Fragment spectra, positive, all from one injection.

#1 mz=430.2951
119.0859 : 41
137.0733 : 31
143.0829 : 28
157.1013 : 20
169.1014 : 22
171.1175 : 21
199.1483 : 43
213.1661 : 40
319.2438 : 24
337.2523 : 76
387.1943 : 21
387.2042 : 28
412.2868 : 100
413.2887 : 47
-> Composition C26H40NO4+; not identified further. Estimated probability 0.95. Retention 1022 s. Collision energy 15.
Annotated peaks: 119.0859: C9H11+; 157.1013: C12H13+; 169.1014: C13H13+; 171.1175: C13H15+; 199.1483: C15H19+; 319.2438: C24H31+; 337.2523: C24H33O+; 412.2868: C26H38NO3+

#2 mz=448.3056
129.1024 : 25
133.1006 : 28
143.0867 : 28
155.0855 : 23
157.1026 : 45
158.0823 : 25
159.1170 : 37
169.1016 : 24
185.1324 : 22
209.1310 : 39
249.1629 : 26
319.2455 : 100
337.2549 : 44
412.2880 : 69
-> Composition C26H42NO5+; not identified further. Likely class: Steroids and steroid derivatives. Estimated probability 0.97. Retention 1023 s. Collision energy 15.
Annotated peaks: 133.1006: C10H13+; 143.0867: C11H11+; 155.0855: C12H11+; 158.0823: C7H12NO3+; 159.1170: C12H15+; 169.1016: C13H13+; 185.1324: C14H17+; 209.1310: C16H17+; 319.2455: C17H35O5+; 337.2549: C24H33O+

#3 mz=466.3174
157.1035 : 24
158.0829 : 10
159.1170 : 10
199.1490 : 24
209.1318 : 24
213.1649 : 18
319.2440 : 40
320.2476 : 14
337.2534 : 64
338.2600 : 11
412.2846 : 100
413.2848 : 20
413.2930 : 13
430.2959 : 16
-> Level 3: C26H43NO6 | [M+H]+ | glycocholic acid or isomer | CC(CCC(O)=NCC(=O)O)C1CCC2C3C(O)CC4CC(O)CCC4(C)C3CC(O)C12C The spectrum does not separate it from glycohyocholic acid (CC(CCC(=O)NCC(=O)O)C1CCC2C3C(O)C(O)C4CC(O)CCC4(C)C3CCC12C). Class: Lipids and lipid-like molecules > Steroids and steroid derivatives. Retention 1023 s. Collision energy 15.
Annotated peaks: 159.1170: C12H15+; 199.1490: C15H19+; 209.1318: C16H17+; 213.1649: C16H21+; 412.2846: C26H38NO3+; 430.2959: C26H40NO4+

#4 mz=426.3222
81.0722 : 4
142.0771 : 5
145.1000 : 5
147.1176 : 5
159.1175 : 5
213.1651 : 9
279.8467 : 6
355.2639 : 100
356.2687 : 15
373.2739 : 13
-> C24H40O5, [M+NH4]+: cholic acid or an isomer (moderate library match). CC(CCC(=O)O)C1CCC2C3C(O)CC4CC(O)CCC4(C)C3CC(O)C12C. Class: Lipids and lipid-like molecules / Steroids and steroid derivatives. Retention 1057 s. Collision energy 15.
Annotated peaks: 145.1000: C11H13+; 147.1176: C11H15+; 159.1175: C12H15+; 213.1651: C16H21+; 355.2639: C24H35O2+; 373.2739: C24H37O3+

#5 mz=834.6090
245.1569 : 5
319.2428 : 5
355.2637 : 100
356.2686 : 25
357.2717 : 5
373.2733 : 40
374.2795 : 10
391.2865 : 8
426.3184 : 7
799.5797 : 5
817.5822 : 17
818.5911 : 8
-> Composition C48H84NO10+; not identified further. Likely class: Steroids and steroid derivatives. Estimated probability 0.97. Retention 1059 s. Collision energy 15.
Annotated peaks: 355.2637: C24H35O2+; 373.2733: C24H37O3+; 817.5822: C48H81O10+

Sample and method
Acquired on: Waters SYNAPT G2-S
